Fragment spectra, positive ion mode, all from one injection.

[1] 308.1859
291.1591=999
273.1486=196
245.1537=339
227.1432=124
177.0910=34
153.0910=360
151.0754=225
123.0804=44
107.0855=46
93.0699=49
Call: C17H26NO4+; most likely C17H22O4 as [M+NH4]+. No structure assigned. (p = 0.99). Observed at 8.2 min.
Annotated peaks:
291.1591 = C17H23O4+ loss of NH3
273.1486 = C17H21O3+ loss of H2O + NH3
245.1537 = C16H21O2+ loss of CH5NO2
227.1432 = C16H19O+ loss of CH7NO3
153.0910 = C9H13O2+
151.0754 = C9H11O2+
123.0804 = C8H11O+
107.0855 = C8H11+
93.0699 = C7H9+

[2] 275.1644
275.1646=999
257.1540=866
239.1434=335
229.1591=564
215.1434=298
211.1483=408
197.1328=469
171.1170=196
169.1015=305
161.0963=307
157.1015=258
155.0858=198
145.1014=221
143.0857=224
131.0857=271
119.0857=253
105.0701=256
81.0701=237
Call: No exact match. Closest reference: Damsin, C=C1C(=O)OC2C1CCC(C)C1CCC(=O)C12C ([M+H]+ 249.1485), shifted by +26.0157 (+C2H2). That gives C17H22O3 ([M+H]+). Reads as C2H2 more (two carbons and a double bond). The formula is firmer than the structure. Observed at 8.1 min.
Annotated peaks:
275.1646 = C17H23O3+ precursor
257.1540 = C17H21O2+ loss of H2O
239.1434 = C17H19O+ loss of 2 H2O
229.1591 = C16H21O+ loss of CH2O2
215.1434 = C15H19O+ loss of C2H4O2
211.1483 = C16H19+ loss of CH2O2 + H2O
197.1328 = C15H17+ loss of C2H6O3
171.1170 = C13H15+
169.1015 = C13H13+
161.0963 = C11H13O+
157.1015 = C12H13+
155.0858 = C12H11+
145.1014 = C11H13+
143.0857 = C11H11+
131.0857 = C10H11+
119.0857 = C9H11+
105.0701 = C8H9+
81.0701 = C6H9+

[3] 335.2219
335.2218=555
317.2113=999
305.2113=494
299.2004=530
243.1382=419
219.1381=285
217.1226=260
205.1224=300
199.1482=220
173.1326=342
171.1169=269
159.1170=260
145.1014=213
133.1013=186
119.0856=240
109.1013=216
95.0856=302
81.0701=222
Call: C20H31O4+; most likely C20H30O4 as [M+H]+. No structure assigned. (p = 0.83). Observed at 8.2 min.
Annotated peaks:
335.2218 = C20H31O4+ precursor
317.2113 = C20H29O3+ loss of H2O
305.2113 = C19H29O3+ loss of CH2O
299.2004 = C20H27O2+ loss of 2 H2O
219.1381 = C14H19O2+
217.1226 = C14H17O2+
205.1224 = C13H17O2+
199.1482 = C15H19+
173.1326 = C13H17+
171.1169 = C13H15+
159.1170 = C12H15+
145.1014 = C11H13+
133.1013 = C10H13+
119.0856 = C9H11+
109.1013 = C8H13+
95.0856 = C7H11+
81.0701 = C6H9+

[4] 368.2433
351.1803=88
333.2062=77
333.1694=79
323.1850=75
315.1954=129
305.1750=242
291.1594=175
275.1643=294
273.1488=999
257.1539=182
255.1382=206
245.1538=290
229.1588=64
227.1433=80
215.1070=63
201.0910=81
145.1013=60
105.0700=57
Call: C20H34NO5+; most likely C20H30O5 as [M+NH4]+. No structure assigned. (p = 0.96). Observed at 8.2 min.
Annotated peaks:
333.2062 = C20H29O4+ loss of H2O + NH3
323.1850 = C18H27O5+ loss of C2H7N
315.1954 = C20H27O3+ loss of 2 H2O + NH3
305.1750 = C18H25O4+ loss of C2H9NO
291.1594 = C17H23O4+ loss of C3H11NO
275.1643 = C17H23O3+ loss of C3H11NO2
273.1488 = C17H21O3+ loss of C3H13NO2
257.1539 = C17H21O2+
255.1382 = C17H19O2+
201.0910 = C13H13O2+
145.1013 = C11H13+
105.0700 = C8H9+

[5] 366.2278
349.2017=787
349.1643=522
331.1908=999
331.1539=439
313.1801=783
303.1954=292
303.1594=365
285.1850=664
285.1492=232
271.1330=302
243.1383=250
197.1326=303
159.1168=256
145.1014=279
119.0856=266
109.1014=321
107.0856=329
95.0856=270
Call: C20H32NO5+; most likely C20H28O5 as [M+NH4]+. No structure assigned. (p = 0.97). Observed at 8.1 min.
Annotated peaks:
349.2017 = C20H29O5+ loss of NH3
331.1908 = C20H27O4+ loss of H2O + NH3
313.1801 = C20H25O3+ loss of 2 H2O + NH3
303.1954 = C19H27O3+ loss of CH5NO2
303.1594 = C18H23O4+ loss of C2H9NO
285.1850 = C19H25O2+ loss of CH7NO3
285.1492 = C18H21O3+ loss of C2H11NO2
271.1330 = C17H19O3+ loss of C3H13NO2
197.1326 = C15H17+
159.1168 = C12H15+
145.1014 = C11H13+
119.0856 = C9H11+
109.1014 = C8H13+
107.0856 = C8H11+
95.0856 = C7H11+

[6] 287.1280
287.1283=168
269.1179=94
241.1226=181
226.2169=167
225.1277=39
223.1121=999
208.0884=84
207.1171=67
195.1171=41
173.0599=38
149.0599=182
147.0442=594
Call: Best ion formula, uncertain: C17H19O4+. (p = 0.85). Observed at 8.1 min.
Annotated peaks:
287.1283 = C17H19O4+ precursor
269.1179 = C17H17O3+ loss of H2O
241.1226 = C16H17O2+ loss of CH2O2
223.1121 = C16H15O+ loss of CH2O2 + H2O
207.1171 = C16H15+ loss of CH4O4
195.1171 = C15H15+ loss of C2H4O4
149.0599 = C9H9O2+
147.0442 = C9H7O2+

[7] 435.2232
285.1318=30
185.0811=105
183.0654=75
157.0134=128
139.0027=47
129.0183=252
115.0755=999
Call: C20H35O10+; most likely C20H34O10 as [M+H]+. No structure assigned. Likely class: Carboxylic acids and derivatives. (p = 0.96). Observed at 8.1 min.
Annotated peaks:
185.0811 = C9H13O4+
183.0654 = C9H11O4+
157.0134 = C6H5O5+
129.0183 = C5H5O4+
115.0755 = C6H11O2+

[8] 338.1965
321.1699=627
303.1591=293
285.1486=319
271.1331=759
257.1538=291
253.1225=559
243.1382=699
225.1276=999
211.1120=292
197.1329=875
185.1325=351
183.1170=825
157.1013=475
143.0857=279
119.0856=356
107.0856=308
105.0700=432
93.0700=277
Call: C18H28NO5+; most likely C18H24O5 as [M+NH4]+. No structure assigned. (p = 1.00). Observed at 8.1 min.
Annotated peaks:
321.1699 = C18H25O5+ loss of NH3
303.1591 = C18H23O4+ loss of H2O + NH3
285.1486 = C18H21O3+ loss of 2 H2O + NH3
271.1331 = C17H19O3+ loss of CH9NO2
257.1538 = C17H21O2+ loss of CH7NO3
253.1225 = C17H17O2+ loss of CH11NO3
243.1382 = C16H19O2+ loss of C2H9NO3
225.1276 = C16H17O+
211.1120 = C15H15O+
197.1329 = C15H17+
185.1325 = C14H17+
183.1170 = C14H15+
157.1013 = C12H13+
143.0857 = C11H11+
119.0856 = C9H11+
107.0856 = C8H11+
105.0700 = C8H9+
93.0700 = C7H9+

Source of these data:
Source given for the study: environmental samples
Mass spectrometer: Q Exactive
Study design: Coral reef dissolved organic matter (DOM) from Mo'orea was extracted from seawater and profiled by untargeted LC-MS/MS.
Material: seawater DOM (PPL extract)
Method: Q Exactive LC-MS/MS, PPL extract
Setting: coral reef, Mo'orea
Project: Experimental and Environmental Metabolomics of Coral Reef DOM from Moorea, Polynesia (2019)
